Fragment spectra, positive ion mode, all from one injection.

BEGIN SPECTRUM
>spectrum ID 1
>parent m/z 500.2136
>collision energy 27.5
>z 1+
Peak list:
[120.0808] 100 = C8H10N+
[136.0756] 65 = C8H10NO+
[234.1234] 62 = C12H16N3O2+
[130.0651] 36 = C9H8N+
[70.0658] 29 = C4H8N+
[262.1183] 26 = C13H16N3O3+
[175.0865] 23 = C10H11N2O+
[91.0547] 22 = C7H7+
[239.1023] 18 = C11H15N2O4+
[425.1816] 15 = C22H25N4O5+ (C2H5NO2 lost)
[172.0756] 13 = C11H10NO+
[217.0969] 13 = C12H13N2O2+
[72.0814] 9 = C4H10N+
[86.0969] 8 = C5H12N+
[87.0558] 8 = C3H7N2O+
[119.0493] 7 = C8H7O+
[98.0240] 6 = C4H4NO2+
[84.0813] 5 = C5H10N+
[88.0398] 5 = C3H6NO2+
[84.0449] 3
[103.0542] 3
[189.1019] 3
[396.1541] 3
[129.1023] 3
[137.0231] 3
[144.0806] 3
[293.1288] 3
[169.1330] 3
END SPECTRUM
Likely formula C24H29N5O7 ([M+H]+, ion C24H30N5O7+). Likely class: Polypeptides. Estimated probability 1.00.
Chance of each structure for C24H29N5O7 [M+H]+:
  NC(=O)CC(N)C(=O)NC(Cc1ccccc1)C(=O)NC(Cc1ccc(O)cc1)C(=O)NCC(=O)O (in silico) (0.25)
  not listed (0.75)

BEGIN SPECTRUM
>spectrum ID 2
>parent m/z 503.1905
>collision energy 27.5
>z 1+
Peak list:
[137.0596] 100 = C8H9O2+
[175.0752] 40 = C11H11O2+
[311.1275] 23 = C19H19O4+
[323.1273] 23 = C20H19O4+
[85.0290] 16 = C4H5O2+
[199.0751] 13 = C13H11O2+
[291.1012] 11 = C19H15O3+
[161.0594] 10 = C10H9O2+
[251.1064] 10 = C17H15O2+
[133.1011] 10 = C10H13+
[163.0752] 9 = C10H11O2+
[279.1010] 8 = C18H15O3+
[231.0804] 8 = C17H11O+
[137.0956] 7 = C9H13O+
[219.0806] 7 = C16H11O+
[69.0342] 7 = C4H5O+
[191.1428] 7 = C13H19O+
[70.0658] 6
[97.0289] 6 = C5H5O2+
[203.0852] 6 = C16H11+
[187.0754] 5 = C12H11O2+
[122.0363] 5
[264.1956] 5
[131.0493] 5 = C9H7O+
[191.0856] 4 = C15H11+
[263.1064] 4 = C18H15O2+
[91.0546] 4 = C7H7+
[105.0702] 4 = C8H9+
END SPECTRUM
The ion is C26H31O10+. Estimated probability 1.00.

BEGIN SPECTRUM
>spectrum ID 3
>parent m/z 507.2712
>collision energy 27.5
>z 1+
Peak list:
[335.2576] 100 = C21H35O3+
[98.9845] 41 = H4O4P+
[67.0549] 38 = C5H7+
[81.0705] 36 = C6H9+
[93.0703] 30 = C7H9+
[95.0859] 28 = C7H11+
[79.0548] 27 = C6H7+
[155.0101] 20 = C3H8O5P+
[107.0858] 16 = C8H11+
[91.0546] 13 = C7H7+
[121.1013] 12 = C9H13+
[69.0706] 12 = C5H9+
[109.1014] 11 = C8H13+
[261.2213] 10 = C18H29O+
[135.1169] 10 = C10H15+
[55.0550] 9 = C4H7+
[119.0856] 9 = C9H11+
[105.0702] 9 = C8H9+
[57.0343] 7 = C3H5O+
[131.0856] 7 = C10H11+
[173.0206] 7 = C3H10O6P+
[317.2467] 6 = C21H33O2+
[133.1014] 6 = C10H13+
[149.1324] 6 = C11H17+
[83.0860] 5 = C6H11+
[161.1323] 5 = C12H17+
[147.1168] 5 = C11H15+
[243.2106] 5 = C18H27+
END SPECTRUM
Lipid LPG 18:3 (C24H43O9P, [M+H]+); chains and positions are not fixed. Estimated probability 0.90.

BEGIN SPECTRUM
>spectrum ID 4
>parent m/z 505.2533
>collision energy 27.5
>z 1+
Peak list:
[195.0028] 100 = C3H9NaO6P+
[505.2533] 23 = C22H43NaO9P+ precursor
[311.2577] 14
[69.0706] 12 = C5H9+
[55.0550] 9 = C4H7+
[83.0861] 9 = C6H11+
[97.1015] 6 = C7H13+
[57.0707] 5 = C4H9+
[176.9923] 4 = C3H7NaO5P+
[57.0343] 3
[81.0705] 3
[71.0863] 2
[67.0550] 2
[95.0860] 2
END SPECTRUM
Likely formula C22H43O9P ([M+Na]+, ion C22H43NaO9P+). Likely class: Glycerophospholipids. Estimated probability 0.97.

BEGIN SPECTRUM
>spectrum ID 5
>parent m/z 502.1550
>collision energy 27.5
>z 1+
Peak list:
[70.0658] 100
[323.0757] 67 = C15H15O8+
[263.0548] 67 = C13H11O6+
[86.0969] 33
[85.0289] 31 = C4H5O2+
[217.0493] 30 = C12H9O4+
[189.0544] 24 = C11H9O3+
[72.0814] 22
[147.0439] 16 = C9H7O2+
[302.1343] 15
[84.0813] 15
[129.1023] 11
[97.0288] 10 = C5H5O2+
[161.0597] 10 = C10H9O2+
[84.0450] 9
[69.0342] 9 = C4H5O+
[145.0492] 9 = C6H9O4+
[133.0650] 8 = C9H9O+
[187.0389] 7 = C11H7O3+
[74.0607] 7
[127.0389] 7 = C6H7O3+
[169.1335] 7
[502.1553] 6 = C21H28NO13+ precursor
[199.0388] 6 = C12H7O3+
[203.1026] 6
[305.0657] 6 = C15H13O7+
[107.0494] 5 = C7H7O+
[199.1076] 5
END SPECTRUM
Ion formula probably C21H28NO13+. Estimated probability 0.57.

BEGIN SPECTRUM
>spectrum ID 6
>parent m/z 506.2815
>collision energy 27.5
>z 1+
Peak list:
[327.2007] 100 = C14H31O8+
[89.0601] 86 = C4H9O2+
[70.0658] 63
[133.0858] 48 = C6H13O3+
[86.0969] 27
[72.0814] 16
[84.0814] 16
[177.1120] 15 = C8H17O4+
[120.0809] 12
[129.1022] 11
[84.0448] 11
[56.0502] 10
[85.0289] 9 = C4H5O2+
[223.1329] 9 = C13H19O3+
[104.0531] 9
[136.0754] 8
[74.0607] 6
[110.0717] 5
[130.0502] 5
[279.1328] 5
[170.0912] 5
[246.0913] 5 = C17H12NO+
[88.0397] 4
[147.0761] 4
[61.0114] 4
[218.0953] 4
[97.0288] 4 = C5H5O2+
[261.1448] 4
END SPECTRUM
The ion is C20H44NO13+. Likely class: Organooxygen compounds. Estimated probability 0.97.

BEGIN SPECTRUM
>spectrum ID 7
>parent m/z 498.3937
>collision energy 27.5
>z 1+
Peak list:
[498.3939] 100 = C32H52NO3+ precursor
[58.0659] 22 = C3H8N+
[95.0860] 17 = C7H11+
[81.0705] 10 = C6H9+
[69.0705] 9 = C5H9+
[109.1016] 8 = C8H13+
[119.0857] 8 = C9H11+
[121.1011] 8 = C9H13+
[439.3564] 7 = C30H47O2+ (C2H5NO lost)
[137.1322] 7 = C10H17+
[60.0452] 7 = C2H6NO+
[107.0860] 7 = C8H11+
[93.0703] 6 = C7H9+
[161.1324] 6 = C12H17+
[67.0549] 6 = C5H7+
[135.1168] 6 = C10H15+
[83.0498] 6 = C5H7O+
[105.0702] 6 = C8H9+
[100.0762] 5 = C5H10NO+
[133.1010] 5 = C10H13+
[147.1165] 5 = C11H15+
[57.0706] 4 = C4H9+
[159.1169] 4 = C12H15+
[89.0601] 4
[145.1010] 4 = C11H13+
[231.1741] 4 = C16H23O+
[131.0853] 3 = C10H11+
[83.0862] 3 = C6H11+
END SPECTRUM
The ion is C32H52NO3+. Estimated probability 0.98.

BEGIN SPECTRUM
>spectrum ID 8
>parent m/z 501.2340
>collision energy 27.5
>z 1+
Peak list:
[72.0815] 100 = C4H10N+
[136.0756] 72 = C8H10NO+
[221.0918] 43 = C11H13N2O3+
[193.0970] 42 = C10H13N2O2+
[281.1493] 21 = C14H21N2O4+
[320.1601] 11 = C16H22N3O4+
[55.0551] 9 = C4H7+
[182.0811] 8 = C9H12NO3+
[275.1385] 5 = C15H19N2O3+
[119.0492] 4 = C8H7O+
[70.0659] 4
[91.0546] 4
[165.0545] 3
[86.0969] 3
END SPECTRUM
Likely formula C25H32N4O7 ([M+H]+, ion C25H33N4O7+). Estimated probability 1.00.
Chance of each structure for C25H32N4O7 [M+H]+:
  CC(C)C(NC(=O)C(Cc1ccc(O)cc1)NC(=O)CN)C(=O)NC(Cc1ccc(O)cc1)C(=O)O (in silico) (0.22)
  not listed (0.78)

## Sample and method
Study organism: Carica papaya
MS platform: Q Exactive
Data set: Reference metabolome of Carica papaya, several tissues, redundant spectra removed
